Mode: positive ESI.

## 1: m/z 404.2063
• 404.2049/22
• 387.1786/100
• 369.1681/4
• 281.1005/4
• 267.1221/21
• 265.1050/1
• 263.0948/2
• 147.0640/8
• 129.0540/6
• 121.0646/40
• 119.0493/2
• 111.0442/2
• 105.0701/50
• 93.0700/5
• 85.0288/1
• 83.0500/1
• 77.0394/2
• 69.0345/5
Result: Likely formula C22H26O6 ([M+NH4]+, ion C22H30NO6+). Confidence 0.99. Retention 30 s.
Ranked candidates for C22H26O6 [M+NH4]+: Cc1ccc(C2OC3COC(c4ccc(C)cc4)OC3C(C(O)CO)O2)cc1: 47%; Cc1cccc(C2OC3COC(c4cccc(C)c4)OC3C(C(O)CO)O2)c1: 6%; Cc1ccccc1C1OC2COC(c3ccccc3C)OC2C(C(O)CO)O1: 5%; Cc1ccc(C2OCC(C3OC(c4ccc(C)cc4)OC3C(O)CO)O2)cc1: 4%; not listed: 38%
Fragment ions: m/z 404.2049 precursor; m/z 387.1786 C22H27O6+ loss of NH3; m/z 369.1681 C22H25O5+ loss of H2O + NH3; m/z 267.1221 C14H19O5+ loss of C8H11NO; m/z 147.0640 C6H11O4+; m/z 129.0540 C6H9O3+; m/z 121.0646 C8H9O+; m/z 105.0701 C8H9+; m/z 93.0700 C7H9+; m/z 69.0345 C4H5O+

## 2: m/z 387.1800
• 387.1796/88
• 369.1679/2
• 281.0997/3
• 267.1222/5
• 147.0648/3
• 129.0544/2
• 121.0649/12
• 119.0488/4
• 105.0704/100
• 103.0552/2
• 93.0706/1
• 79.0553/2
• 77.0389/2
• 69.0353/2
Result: Likely formula C22H26O6 ([M+H]+, ion C22H27O6+). Confidence 0.91. Retention 32 s.
Ranked candidates for C22H26O6 [M+H]+: Cc1ccc(C2OC3COC(c4ccc(C)cc4)OC3C(C(O)CO)O2)cc1: 51%; Cc1ccc(C2OCC(C3OC(c4ccc(C)cc4)OC3C(O)CO)O2)cc1: 5%; Cc1ccc(C2OCC(C(O)C(O)C3COC(c4ccc(C)cc4)O3)O2)cc1: 4%; not listed: 40%
Fragment ions: m/z 387.1796 precursor; m/z 267.1222 C14H19O5+ loss of C8H8O; m/z 121.0649 C8H9O+; m/z 105.0704 C8H9+

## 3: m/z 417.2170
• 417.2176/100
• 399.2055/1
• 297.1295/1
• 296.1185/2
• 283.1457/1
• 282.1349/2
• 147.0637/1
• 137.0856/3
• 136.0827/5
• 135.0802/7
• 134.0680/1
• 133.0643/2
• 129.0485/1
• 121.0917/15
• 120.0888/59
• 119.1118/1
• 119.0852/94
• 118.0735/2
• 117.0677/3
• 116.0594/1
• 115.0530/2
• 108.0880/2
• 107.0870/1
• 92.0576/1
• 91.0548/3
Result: C23H30FN2O4+ fits the precursor and fragments; [M+H]+ of C23H29FN2O4. Structure not assigned. Retention 40 s.

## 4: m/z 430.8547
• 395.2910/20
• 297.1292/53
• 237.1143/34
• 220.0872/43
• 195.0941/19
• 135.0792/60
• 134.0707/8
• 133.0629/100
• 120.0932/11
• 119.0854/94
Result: No confident match or formula. Retention 40 s.

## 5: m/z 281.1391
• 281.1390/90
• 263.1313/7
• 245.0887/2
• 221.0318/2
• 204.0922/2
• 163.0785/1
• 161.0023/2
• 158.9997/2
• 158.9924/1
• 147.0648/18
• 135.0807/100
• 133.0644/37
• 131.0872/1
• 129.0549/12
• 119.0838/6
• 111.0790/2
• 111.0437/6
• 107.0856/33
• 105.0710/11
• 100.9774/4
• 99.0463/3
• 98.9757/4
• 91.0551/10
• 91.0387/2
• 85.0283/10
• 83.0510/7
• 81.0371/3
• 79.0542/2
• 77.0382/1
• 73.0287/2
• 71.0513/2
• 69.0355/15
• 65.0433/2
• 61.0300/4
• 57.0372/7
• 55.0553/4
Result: Ion formula C15H21O5+; adduct and structure open. Confidence 0.99. Retention 42 s.
Fragment ions: m/z 281.1390 precursor; m/z 147.0648 C6H11O4+ loss of C9H10O; m/z 135.0807 C9H11O+ loss of C6H10O4; m/z 133.0644 C9H9O+ loss of C6H12O4; m/z 129.0549 C6H9O3+ loss of C9H12O2; m/z 111.0437 C6H7O2+ loss of C9H14O3; m/z 107.0856 C8H11+ loss of C7H10O5; m/z 105.0710 C8H9+ loss of C7H12O5; m/z 91.0551 C7H7+ loss of C8H14O5; m/z 85.0283 C4H5O2+ loss of C11H16O3; m/z 55.0553 C4H7+

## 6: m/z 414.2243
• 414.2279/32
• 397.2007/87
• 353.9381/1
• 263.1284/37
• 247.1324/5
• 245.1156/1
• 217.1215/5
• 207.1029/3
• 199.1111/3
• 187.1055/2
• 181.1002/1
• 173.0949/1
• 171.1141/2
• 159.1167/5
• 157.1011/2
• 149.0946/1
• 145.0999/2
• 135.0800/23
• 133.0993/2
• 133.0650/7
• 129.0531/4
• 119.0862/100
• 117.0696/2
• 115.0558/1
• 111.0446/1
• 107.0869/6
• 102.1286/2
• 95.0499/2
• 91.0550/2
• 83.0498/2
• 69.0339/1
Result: Ion formula C24H32NO5+; adduct and structure open. Confidence 0.99. Retention 57 s.
Fragment ions: m/z 414.2279 precursor; m/z 397.2007 C24H29O5+ loss of NH3; m/z 263.1284 C15H19O4+ loss of C9H13NO; m/z 247.1324 C15H19O3+ loss of C9H13NO2; m/z 217.1215 C14H17O2+ loss of C10H15NO3; m/z 159.1167 C12H15+; m/z 135.0800 C9H11O+; m/z 133.0650 C9H9O+; m/z 129.0531 C6H9O3+; m/z 119.0862 C9H11+; m/z 107.0869 C8H11+

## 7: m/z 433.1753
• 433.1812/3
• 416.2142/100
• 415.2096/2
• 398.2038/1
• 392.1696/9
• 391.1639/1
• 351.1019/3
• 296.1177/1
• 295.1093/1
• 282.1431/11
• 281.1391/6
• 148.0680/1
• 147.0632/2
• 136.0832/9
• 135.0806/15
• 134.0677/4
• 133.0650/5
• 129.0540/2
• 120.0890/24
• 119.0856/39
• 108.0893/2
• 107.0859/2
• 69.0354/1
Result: Unknown. Retention 62 s.

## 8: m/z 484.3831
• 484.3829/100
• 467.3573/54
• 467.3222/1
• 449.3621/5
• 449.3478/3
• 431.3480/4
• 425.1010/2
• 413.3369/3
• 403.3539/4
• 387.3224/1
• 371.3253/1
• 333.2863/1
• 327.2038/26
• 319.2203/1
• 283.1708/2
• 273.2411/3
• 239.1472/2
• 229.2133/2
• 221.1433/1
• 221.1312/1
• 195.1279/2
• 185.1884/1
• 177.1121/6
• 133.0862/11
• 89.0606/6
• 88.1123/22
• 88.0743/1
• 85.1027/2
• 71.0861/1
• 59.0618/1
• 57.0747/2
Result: Ion formula C24H54NO8+; adduct and structure open. Class: Organooxygen compounds. Confidence 0.99. Retention 69 s.
Fragment ions: m/z 484.3829 precursor; m/z 467.3573 C24H51O8+ loss of NH3; m/z 449.3478 C24H49O7+ loss of H2O + NH3; m/z 327.2038 C14H31O8+ loss of C10H23N; m/z 177.1121 C8H17O4+; m/z 133.0862 C6H13O3+; m/z 89.0606 C4H9O2+

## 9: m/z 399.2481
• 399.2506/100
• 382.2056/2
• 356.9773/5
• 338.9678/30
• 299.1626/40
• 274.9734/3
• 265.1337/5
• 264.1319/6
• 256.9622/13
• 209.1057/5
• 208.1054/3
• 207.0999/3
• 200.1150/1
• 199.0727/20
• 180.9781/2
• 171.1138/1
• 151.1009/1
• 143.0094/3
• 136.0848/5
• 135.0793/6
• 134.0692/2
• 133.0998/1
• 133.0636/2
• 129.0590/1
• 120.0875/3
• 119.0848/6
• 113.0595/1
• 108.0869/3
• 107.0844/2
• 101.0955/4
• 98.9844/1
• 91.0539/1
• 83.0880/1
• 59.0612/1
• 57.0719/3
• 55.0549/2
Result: Tri(butoxyethyl)phosphate, CCCCOCCOP(=O)(OCCOCCCC)OCCOCCCC; C18H39O7P, [M+H]+. No standard was run. Class: Organic phosphoric acids and derivatives. Confidence 0.92. Retention 72 s.
Ranked candidates for C18H39O7P [M+H]+: Tri(butoxyethyl)phosphate, CCCCOCCOP(=O)(OCCOCCCC)OCCOCCCC: 92%; not listed: 8%
Fragment ions: m/z 399.2506 precursor; m/z 299.1626 C12H28O6P+ (piece *OP(=O)(OCCOCCCC)OCCOCCCC); m/z 207.0999 C12H15O3+ loss of C6H25O4P; m/z 199.0727 C6H16O5P+; m/z 143.0094 C2H8O5P+; m/z 135.0793 C9H11O+; m/z 119.0848 C9H11+; m/z 107.0844 C8H11+; m/z 101.0955 C6H13O+ (piece *CCOCCCC); m/z 55.0549 C4H7+

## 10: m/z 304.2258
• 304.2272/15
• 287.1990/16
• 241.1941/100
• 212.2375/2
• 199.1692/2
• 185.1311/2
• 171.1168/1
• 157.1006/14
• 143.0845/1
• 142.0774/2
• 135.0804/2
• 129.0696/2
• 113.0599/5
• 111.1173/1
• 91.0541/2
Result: Ion formula C19H30NO2+; adduct and structure open. Confidence 0.94. Retention 78 s.
Fragment ions: m/z 304.2272 precursor; m/z 287.1990 C19H27O2+ loss of NH3; m/z 241.1941 C18H25+ loss of CH5NO2; m/z 157.1006 C12H13+ loss of C7H17NO2; m/z 113.0599 C6H9O2+ loss of C13H21N

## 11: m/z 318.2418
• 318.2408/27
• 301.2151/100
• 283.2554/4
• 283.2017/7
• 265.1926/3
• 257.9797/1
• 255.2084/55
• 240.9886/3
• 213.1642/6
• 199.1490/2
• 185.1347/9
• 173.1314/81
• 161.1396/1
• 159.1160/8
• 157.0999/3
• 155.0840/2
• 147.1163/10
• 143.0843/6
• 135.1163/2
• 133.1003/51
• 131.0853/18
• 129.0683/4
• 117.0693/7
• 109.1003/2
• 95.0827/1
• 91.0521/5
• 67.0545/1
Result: Ion formula C20H32NO2+; adduct and structure open. Class: Prenol lipids. Confidence 1.00. Retention 85 s.
Fragment ions: m/z 318.2408 precursor; m/z 301.2151 C20H29O2+ loss of NH3; m/z 255.2084 C19H27+ loss of CH5NO2; m/z 213.1642 C16H21+ loss of C4H11NO2; m/z 173.1314 C13H17+ loss of C7H15NO2; m/z 159.1160 C12H15+ loss of C8H17NO2; m/z 147.1163 C11H15+ loss of C9H17NO2; m/z 143.0843 C11H11+ loss of C9H21NO2; m/z 133.1003 C10H13+ loss of C10H19NO2; m/z 131.0853 C10H11+ loss of C10H21NO2; m/z 129.0683 C10H9+ loss of C10H23NO2; m/z 117.0693 C9H9+

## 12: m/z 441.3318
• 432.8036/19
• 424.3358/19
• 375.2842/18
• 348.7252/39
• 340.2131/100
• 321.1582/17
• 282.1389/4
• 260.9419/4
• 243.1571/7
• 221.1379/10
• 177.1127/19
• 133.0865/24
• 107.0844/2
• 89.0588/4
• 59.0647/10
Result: Not annotated. Retention 86 s.

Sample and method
Sample origin: Homo sapiens
Material: subretinal fluid
Clinical group: control
Title: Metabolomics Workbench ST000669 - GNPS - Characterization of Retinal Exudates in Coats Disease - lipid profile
